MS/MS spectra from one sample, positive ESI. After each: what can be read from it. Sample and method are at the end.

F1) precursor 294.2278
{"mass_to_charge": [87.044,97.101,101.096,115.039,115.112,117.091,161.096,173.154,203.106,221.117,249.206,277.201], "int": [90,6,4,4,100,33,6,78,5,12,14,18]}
Likely formula C14H28O5 ([M+NH4]+, ion C14H32NO5+). Eluted at 591 s.
Structure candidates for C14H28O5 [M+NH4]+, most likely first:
  9% 2-[2-(2-butoxypropoxy)propoxy]propyl formate, CCCCOC(C)COC(C)COC(C)COC=O
  7% CCCCOCC(C)OCC(C)OCC(C)OC=O (in silico)
  3% CCCCOCCCOCCCOCCCOC=O (in silico)
  3% 2-[2-(2-butan-2-yloxypropoxy)propoxy]propyl formate, CCC(C)OC(C)COC(C)COC(C)COC=O
  78% other
Peak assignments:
  87.044 C4H7O2+
  97.101 C7H13+ (loss of C7H19NO5)
  101.096 C6H13O+ (loss of C8H19NO4)
  115.039 C5H7O3+ (loss of C9H25NO2)
  115.112 C7H15O+ (loss of C7H17NO4)
  117.091 C6H13O2+ (loss of C8H19NO3)
  161.096 C11H13O+ (loss of C3H19NO4)
  173.154 C10H21O2+ (loss of C4H11NO3)
  249.206 C13H29O4+ (loss of CH3NO)
  277.201 C14H29O5+ (loss of NH3)

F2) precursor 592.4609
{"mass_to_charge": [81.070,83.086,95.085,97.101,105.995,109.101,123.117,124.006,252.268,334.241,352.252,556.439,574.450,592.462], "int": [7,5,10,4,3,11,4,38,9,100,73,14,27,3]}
Likely formula C32H65NO6S ([M+H]+, ion C32H66NO6S+). Likely class: Fatty Acyls. Eluted at 604 s.
Structure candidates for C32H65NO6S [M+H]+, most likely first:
  23% CC(C)CCCCCCCCCCCC(O)C(CS(=O)(=O)O)NC(=O)C(O)CCCCCCCCCCC(C)C
  3% CCCCCCCCCCCCCCC(O)C(CS(=O)(=O)O)NC(=O)C(O)CCCCCCCCCCCCC
  74% other
Peak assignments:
  81.070 C6H9+
  83.086 C6H11+
  95.085 C7H11+
  109.101 C8H13+
  123.117 C9H15+
  124.006 C2H6NO3S+
  252.268 C17H34N+
  334.241 C17H36NO3S+
  352.252 C17H38NO4S+
  556.439 C32H62NO4S+ (loss of 2 H2O)
  574.450 C32H64NO5S+ (loss of H2O)
  592.462 C32H66NO6S+ precursor

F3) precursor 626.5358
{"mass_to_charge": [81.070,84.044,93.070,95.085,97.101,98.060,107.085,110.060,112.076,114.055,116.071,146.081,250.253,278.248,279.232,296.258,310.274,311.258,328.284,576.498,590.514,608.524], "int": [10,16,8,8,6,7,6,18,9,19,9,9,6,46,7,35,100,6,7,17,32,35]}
Composition C37H72NO6+; not identified further. Eluted at 637 s.
Peak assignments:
  81.070 C6H9+
  84.044 C4H6NO+
  93.070 C7H9+
  95.085 C7H11+
  97.101 C7H13+
  98.060 C5H8NO+
  107.085 C8H11+
  110.060 C6H8NO+
  112.076 C6H10NO+
  114.055 C5H8NO2+
  116.071 C5H10NO2+
  146.081 C6H12NO3+
  250.253 C17H32N+
  278.248 C18H32NO+
  279.232 C18H31O2+
  296.258 C18H34NO2+
  310.274 C19H36NO2+
  311.258 C19H35O3+
  328.284 C19H38NO3+
  576.498 C36H66NO4+ (loss of CH6O2)
  590.514 C37H68NO4+ (loss of 2 H2O)
  608.524 C37H70NO5+ (loss of H2O)

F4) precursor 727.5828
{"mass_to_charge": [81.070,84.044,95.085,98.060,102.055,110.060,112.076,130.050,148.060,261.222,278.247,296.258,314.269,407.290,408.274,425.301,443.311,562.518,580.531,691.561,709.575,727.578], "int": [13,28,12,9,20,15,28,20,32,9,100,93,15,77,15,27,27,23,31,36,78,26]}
Likely formula C41H78N2O8 ([M+H]+, ion C41H79N2O8+). Eluted at 650 s.
Peak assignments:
  81.070 C6H9+
  84.044 C4H6NO+
  95.085 C7H11+
  98.060 C5H8NO+
  102.055 C4H8NO2+
  110.060 C6H8NO+
  112.076 C6H10NO+
  130.050 C5H8NO3+
  148.060 C5H10NO4+
  261.222 C18H29O+
  278.247 C18H32NO+
  296.258 C18H34NO2+
  314.269 C18H36NO3+
  425.301 C23H41N2O5+
  443.311 C23H43N2O6+
  562.518 C36H68NO3+ (loss of C5H11NO5)
  580.531 C36H70NO4+ (loss of C5H9NO4)
  691.561 C41H75N2O6+ (loss of 2 H2O)
  709.575 C41H77N2O7+ (loss of H2O)
  727.578 C41H79N2O8+ precursor

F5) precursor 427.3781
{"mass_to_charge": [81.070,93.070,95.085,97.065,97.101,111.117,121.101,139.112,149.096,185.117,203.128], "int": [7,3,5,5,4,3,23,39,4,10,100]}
Likely formula C26H50O4 ([M+H]+, ion C26H51O4+). Likely class: Fatty Acyls. Eluted at 657 s.
Structure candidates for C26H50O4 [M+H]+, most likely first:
  23% bis (2ethylhexyl) sebacate, CCCCC(CC)COC(=O)CCCCCCCCC(=O)OCC(CC)CCCC
  9% Dioctyl sebacate, CCCCCCCCOC(=O)CCCCCCCCC(=O)OCCCCCCCC
  5% 10-O-(2-ethylhexyl) 1-O-octyl decanedioate, CCCCCCCCOC(=O)CCCCCCCCC(=O)OCC(CC)CCCC
  4% bis(6-methylheptyl) decanedioate, CC(C)CCCCCOC(=O)CCCCCCCCC(=O)OCCCCCC(C)C
  59% other
Peak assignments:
  81.070 C6H9+
  95.085 C7H11+
  97.065 C6H9O+
  97.101 C7H13+
  121.101 C9H13+
  139.112 C9H15O+
  149.096 C10H13O+
  185.117 C10H17O3+
  203.128 C10H19O4+

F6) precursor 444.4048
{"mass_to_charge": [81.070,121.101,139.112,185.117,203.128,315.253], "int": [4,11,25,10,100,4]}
Composition C26H54NO4+; not identified further. Likely class: Fatty Acyls. Eluted at 658 s.
Peak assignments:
  81.070 C6H9+
  121.101 C9H13+
  139.112 C9H15O+
  185.117 C10H17O3+
  203.128 C10H19O4+

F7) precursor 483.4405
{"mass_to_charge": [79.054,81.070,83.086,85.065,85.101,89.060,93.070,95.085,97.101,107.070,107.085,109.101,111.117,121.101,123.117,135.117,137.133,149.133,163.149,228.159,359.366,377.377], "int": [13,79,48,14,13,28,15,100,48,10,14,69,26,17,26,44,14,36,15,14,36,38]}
Likely formula C30H58O4 ([M+H]+, ion C30H59O4+). Likely class: Glycerolipids. Eluted at 662 s.
Peak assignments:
  79.054 C6H7+
  81.070 C6H9+
  83.086 C6H11+
  85.065 C5H9O+
  85.101 C6H13+
  93.070 C7H9+
  95.085 C7H11+
  97.101 C7H13+
  107.070 C4H11O3+
  107.085 C8H11+
  109.101 C8H13+
  111.117 C8H15+
  121.101 C9H13+
  123.117 C9H15+
  135.117 C10H15+
  137.133 C10H17+
  149.133 C11H17+
  163.149 C12H19+
  377.377 C26H49O+ (loss of C4H10O3)

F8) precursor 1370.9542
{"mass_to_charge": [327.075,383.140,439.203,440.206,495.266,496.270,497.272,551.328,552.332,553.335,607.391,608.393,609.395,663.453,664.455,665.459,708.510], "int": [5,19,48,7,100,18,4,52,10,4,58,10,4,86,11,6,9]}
Not annotated. Eluted at 667 s.

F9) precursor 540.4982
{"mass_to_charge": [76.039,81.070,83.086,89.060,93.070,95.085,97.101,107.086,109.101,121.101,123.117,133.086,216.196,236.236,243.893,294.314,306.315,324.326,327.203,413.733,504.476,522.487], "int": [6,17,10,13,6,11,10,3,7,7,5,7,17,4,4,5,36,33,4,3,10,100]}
Composition C33H66NO4+; not identified further. Eluted at 678 s.
Peak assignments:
  76.039 C2H6NO2+
  81.070 C6H9+
  83.086 C6H11+
  93.070 C7H9+
  95.085 C7H11+
  97.101 C7H13+
  109.101 C8H13+
  121.101 C9H13+
  123.117 C9H15+
  216.196 C12H26NO2+
  294.314 C20H40N+
  306.315 C21H40N+
  324.326 C21H42NO+
  504.476 C33H62NO2+ (loss of 2 H2O)
  522.487 C33H64NO3+ (loss of H2O)

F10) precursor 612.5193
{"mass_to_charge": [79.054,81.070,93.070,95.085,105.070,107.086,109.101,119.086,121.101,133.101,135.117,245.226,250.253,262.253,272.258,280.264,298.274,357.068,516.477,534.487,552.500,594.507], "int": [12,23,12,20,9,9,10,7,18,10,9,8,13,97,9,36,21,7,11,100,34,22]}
Likely formula C36H69NO6 ([M+H]+, ion C36H70NO6+). Eluted at 683 s.
Peak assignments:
  79.054 C6H7+
  81.070 C6H9+
  93.070 C7H9+
  95.085 C7H11+
  105.070 C8H9+
  107.086 C8H11+
  109.101 C8H13+
  119.086 C9H11+
  121.101 C9H13+
  133.101 C10H13+
  135.117 C10H15+
  245.226 C18H29+
  250.253 C17H32N+
  262.253 C18H32N+
  272.258 C16H34NO2+
  280.264 C18H34NO+
  298.274 C18H36NO2+
  516.477 C34H62NO2+ (loss of C2H8O4)
  534.487 C34H64NO3+ (loss of C2H6O3)
  552.500 C34H66NO4+ (loss of C2H4O2)
  594.507 C36H68NO5+ (loss of H2O)

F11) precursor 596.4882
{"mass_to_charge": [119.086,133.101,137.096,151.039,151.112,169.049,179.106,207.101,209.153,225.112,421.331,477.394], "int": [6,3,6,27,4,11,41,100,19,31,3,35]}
Likely formula C35H62O6 ([M+NH4]+, ion C35H66NO6+). Eluted at 683 s.
Peak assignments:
  119.086 C9H11+
  137.096 C9H13O+
  151.039 C8H7O3+
  169.049 C8H9O4+
  179.106 C11H15O2+
  207.101 C12H15O3+
  209.153 C13H21O2+
  225.112 C12H17O4+
  477.394 C30H53O4+ (loss of C5H13NO2)

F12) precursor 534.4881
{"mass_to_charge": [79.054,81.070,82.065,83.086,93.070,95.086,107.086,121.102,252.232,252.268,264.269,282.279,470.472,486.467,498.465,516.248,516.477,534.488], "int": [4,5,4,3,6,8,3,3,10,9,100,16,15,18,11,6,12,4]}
[M+H]+ of Cer 18:1;O2/16:2, C34H63NO3 (rule-based lipid annotation). Eluted at 733 s.
Peak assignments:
  79.054 C6H7+
  81.070 C6H9+
  82.065 C5H8N+
  93.070 C7H9+
  95.086 C7H11+
  252.232 C16H30NO+
  252.268 C17H34N+
  264.269 C18H34N+
  282.279 C18H36NO+
  470.472 C33H60N+ (loss of CH2O2 + H2O)
  486.467 C33H60NO+ (loss of CH4O2)
  498.465 C34H60NO+ (loss of 2 H2O)
  516.477 C34H62NO2+ (loss of H2O)
  534.488 C34H64NO3+ precursor

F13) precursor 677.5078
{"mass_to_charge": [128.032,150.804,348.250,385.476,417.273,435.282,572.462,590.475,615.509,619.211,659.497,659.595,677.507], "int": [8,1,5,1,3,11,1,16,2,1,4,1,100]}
Likely formula C37H70N2O7 ([M+Na]+, ion C37H70N2NaO7+). Likely class: Carboxylic acids and derivatives. Eluted at 740 s.
Structure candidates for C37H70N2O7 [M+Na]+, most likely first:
  48% CC(C)CCCCCCCCCCCC(=O)OC(CCCCCCCCCCCC(C)C)CC(=O)NCC(=O)NC(CO)C(=O)O
  7% NAGlySer 15:0/17:0, CCCCCCCCCCCCCCC(=O)OC(CCCCCCCC)CCCCCCCC(=O)NCC(=O)NC(CO)C(=O)O
  5% CCCC(C)CCCCCCCCCC(CC(=O)NCC(=O)NC(CO)C(=O)O)OC(=O)CCCCCCCCCCCC(C)C
  40% other
Peak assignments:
  128.032 C3H7NNaO3+
  348.250 C19H35NNaO3+
  417.273 C22H38N2NaO4+
  435.282 C22H40N2NaO5+
  590.475 C34H65NNaO5+ (loss of C3H5NO2)
  615.509 C36H68N2NaO4+ (loss of CH2O3)
  659.497 C37H68N2NaO6+ (loss of H2O)
  677.507 C37H70N2NaO7+ precursor

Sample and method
MS platform: Q Exactive
This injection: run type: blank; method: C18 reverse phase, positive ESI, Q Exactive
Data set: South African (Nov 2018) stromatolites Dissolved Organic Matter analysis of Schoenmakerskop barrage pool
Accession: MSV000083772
